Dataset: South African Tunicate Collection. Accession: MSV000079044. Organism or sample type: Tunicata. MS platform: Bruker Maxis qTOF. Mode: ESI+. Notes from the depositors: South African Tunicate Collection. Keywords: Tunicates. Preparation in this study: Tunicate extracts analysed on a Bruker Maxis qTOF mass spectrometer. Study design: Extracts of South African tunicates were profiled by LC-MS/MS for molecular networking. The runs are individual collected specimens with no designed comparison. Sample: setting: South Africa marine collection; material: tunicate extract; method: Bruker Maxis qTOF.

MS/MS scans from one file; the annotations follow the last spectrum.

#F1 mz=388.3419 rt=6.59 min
248.247 6
270.065 6
294.133 6
311.066 6
324.327 100 C21H42NO+ (loss of CH2O2 + H2O)
325.331 15
326.334 8
342.334 8
351.142 4
370.333 49 C22H44NO3+ (loss of H2O)
371.230 5
371.333 16
372.333 7
388.345 31 C22H46NO4+ (precursor)
#F2 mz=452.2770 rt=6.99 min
109.102 7 C8H13+
121.100 7 C9H13+
135.114 11
216.067 7
219.131 6
219.205 5
259.133 5
280.260 7
281.261 6
311.260 100 C19H35O3+
311.306 12
312.262 32
313.272 6
452.279 15 C21H43NO7P+ (precursor)
#F3 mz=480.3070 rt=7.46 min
104.107 13 C5H14NO+
107.088 9
109.097 7
123.117 12 C9H15+
149.133 11 C11H17+
163.148 8 C12H19+
184.071 10
216.057 8
265.251 8
292.174 6
308.291 7
339.290 100 C21H39O3+
340.293 43
349.104 8
#F4 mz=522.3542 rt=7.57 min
79.943 6
124.998 12
184.073 100 C5H15NO4P+
211.099 6
211.172 10
221.110 7
250.181 9 C15H24NO2+
285.112 6
294.207 10
299.159 32
365.205 8
436.238 7
485.368 6
522.354 37 C26H53NO7P+ (precursor)
#F5 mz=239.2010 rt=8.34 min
95.086 4 C7H11+
109.066 6 C7H9O+
109.101 3 C8H13+
121.098 2
123.081 3 C8H11O+
123.117 3 C9H15+
126.091 2
165.127 3 C11H17O+ (loss of C4H10O)
183.139 35 C11H19O2+ (loss of C4H8)
184.143 3
221.192 2 C15H25O+ (loss of H2O)
237.184 7
237.220 3
239.202 100 C15H27O2+ (precursor)
#F6 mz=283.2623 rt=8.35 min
125.095 13
149.133 11 C11H17+
167.140 13
183.174 12 C12H23O+
209.191 13 C14H25O+ (loss of C4H10O)
223.206 100 C15H27O+ (loss of C3H8O)
224.211 13
245.191 14
263.196 10
265.254 30 C18H33O+ (loss of H2O)
267.263 11
269.192 11
281.249 16
283.262 12 C18H35O2+ (precursor)
#F7 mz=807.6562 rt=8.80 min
124.997 6
168.077 18
184.074 100 C5H15NO4P+
185.076 8
290.108 7
355.284 5 C21H39O4+
401.274 5
465.234 5
538.932 7
550.499 5 C31H69NO4P+
561.476 5
805.671 10
807.653 41 C44H92N2O8P+ (precursor)
#F8 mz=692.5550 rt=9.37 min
125.017 8
183.112 7
184.074 100 C5H15NO4P+
204.088 8
311.259 7 C19H35O3+
333.164 8
337.099 10
413.268 7 C19H42O7P+
469.142 7
495.406 7
512.348 7
550.494 7 C31H69NO4P+
580.295 7
692.560 38 C38H79NO7P+ (precursor)
#F9 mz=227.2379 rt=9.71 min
97.102 9 C7H13+
109.102 1 C8H13+
111.117 10 C8H15+
125.132 2 C9H17+
129.125 2
139.150 1 C10H19+ (loss of C5H12O)
157.159 2 C10H21O+ (loss of C5H10)
171.176 2 C11H23O+ (loss of C4H8)
173.132 1
193.154 2
199.202 1
209.154 1
225.151 1
227.237 100 C15H31O+ (precursor)
#F10 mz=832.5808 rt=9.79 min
184.074 100 C5H15NO4P+
233.175 4 C12H25O4+
282.280 6 C18H36NO+
513.249 4
646.496 5 C39H69NO4P+
646.573 4
651.532 6
828.541 5
829.565 7
829.644 9
830.569 5
830.635 8
832.589 13 C48H83NO8P+ (precursor)
#F11 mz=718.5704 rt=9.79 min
168.081 14 C12H10N+
177.128 6 C12H17O+
184.074 100 C5H15NO4P+
185.033 6
185.081 7 C9H13O4+
228.222 6
296.272 6
325.272 5 C20H37O3+
406.323 9
535.454 5
549.568 6
578.514 6 C36H68NO4+
715.438 8
716.450 7
#F12 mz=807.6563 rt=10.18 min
125.001 7 C2H6O4P+
168.079 8 C5H15NO3P+
184.074 100 C5H15NO4P+
185.076 8
807.658 17 C44H92N2O8P+ (precursor)
#F13 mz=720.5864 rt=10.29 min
125.000 9 C2H6O4P+
184.073 100 C5H15NO4P+
185.077 11
281.095 8
327.288 10 C20H39O3+
333.171 16
466.301 18
577.515 11
578.516 10
663.479 9
718.397 10
718.584 18
718.658 8
720.585 25 C40H83NO7P+ (precursor)
#F14 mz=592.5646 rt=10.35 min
278.288 5
282.278 20 C18H36NO+
310.313 4 C20H40NO+
316.304 5
317.309 6
330.314 6
331.326 6
449.396 11 C29H53O3+
544.545 5 C37H70NO+ (loss of CH4O2)
574.553 31 C38H72NO2+ (loss of H2O)
575.557 9
576.550 6
589.416 5
592.566 100 C38H74NO3+ (precursor)
#F15 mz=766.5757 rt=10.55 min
146.977 6
168.078 12 C5H15NO3P+
184.074 100 C5H15NO4P+
185.077 7
186.079 9
204.152 5
265.110 5
486.357 11
502.292 6 C25H45NO7P+
582.486 6
626.511 6
763.452 10
763.617 12
766.580 24 C44H81NO7P+ (precursor)
#F16 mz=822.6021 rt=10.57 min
95.040 4
95.100 4
169.088 5 C9H13O3+
184.075 100
185.078 9
339.291 5 C21H39O3+
486.362 9
542.339 4
818.603 5
819.567 5
819.652 5
820.615 6
820.705 5
822.596 30 C47H85NO8P+ (precursor)
#F17 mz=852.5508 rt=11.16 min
184.074 100 C5H15NO4P+
185.076 11
187.130 6
332.184 7
536.903 7
614.432 8
676.428 4
849.655 5
850.568 7
852.548 28 C50H79NO8P+ (precursor)
#F18 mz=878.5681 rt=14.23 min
49.945 8
104.108 7 C5H14NO+
124.999 5 C2H6O4P+
166.101 8
179.835 8
184.075 100
185.074 15
220.031 8
618.576 8
875.980 11
878.575 26 C52H81NO8P+ (precursor)

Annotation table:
F1 (388.3419): Ion formula C22H46NO4+; adduct and structure open.
F2 (452.2770): [M+H]+ of LPE 16:1, C21H42NO7P (rule-based lipid annotation).
F3 (480.3070): Ion formula C23H47NO7P+; adduct and structure open. Likely class: Glycerophospholipids.
F4 (522.3542): Ion formula C26H53NO7P+; adduct and structure open.
F5 (239.2010): Ion formula C15H27O2+; adduct and structure open.
F6 (283.2623): Ion formula C18H35O2+; adduct and structure open.
F7 (807.6562): Ion formula C44H92N2O8P+; adduct and structure open.
F8 (692.5550): [M+H]+ of PC O-30:0, C38H78NO7P (rule-based lipid annotation).
F9 (227.2379): Ion C15H31O+, likely [M+H]+ of C15H30O; structure open. Likely class: Organooxygen compounds.
Chance of each structure for C15H30O [M+H]+: 2-pentadecanone, CCCCCCCCCCCCCC(C)=O, p=0.06; 8-pentadecanone, CCCCCCCC(=O)CCCCCCC, p=0.06; other, p=0.88
F10 (832.5808): [M+H]+ of PC 40:7, C48H82NO8P (rule-based lipid annotation).
F11 (718.5704): ether phosphatidylcholine; PC O-32:1; C40H80NO7P; [M+H]+.
F12 (807.6563): Ion formula C44H92N2O8P+; adduct and structure open. Likely class: Glycerophospholipids.
F13 (720.5864): [M+H]+ of PC O-32:0, C40H82NO7P (rule-based lipid annotation).
F14 (592.5646): Best ion formula, uncertain: C38H74NO3+.
F15 (766.5757): Ion formula C44H81NO7P+; adduct and structure open. Likely class: Glycerophospholipids.
F16 (822.6021): Ion formula C47H85NO8P+; adduct and structure open. Likely class: Glycerophospholipids.
F17 (852.5508): Lipid: PC 42:11 (C50H78NO8P, [M+H]+).
F18 (878.5681): [M+H]+ of PC 44:12, C52H80NO8P (rule-based lipid annotation). Sum composition; the individual chains are not resolved.
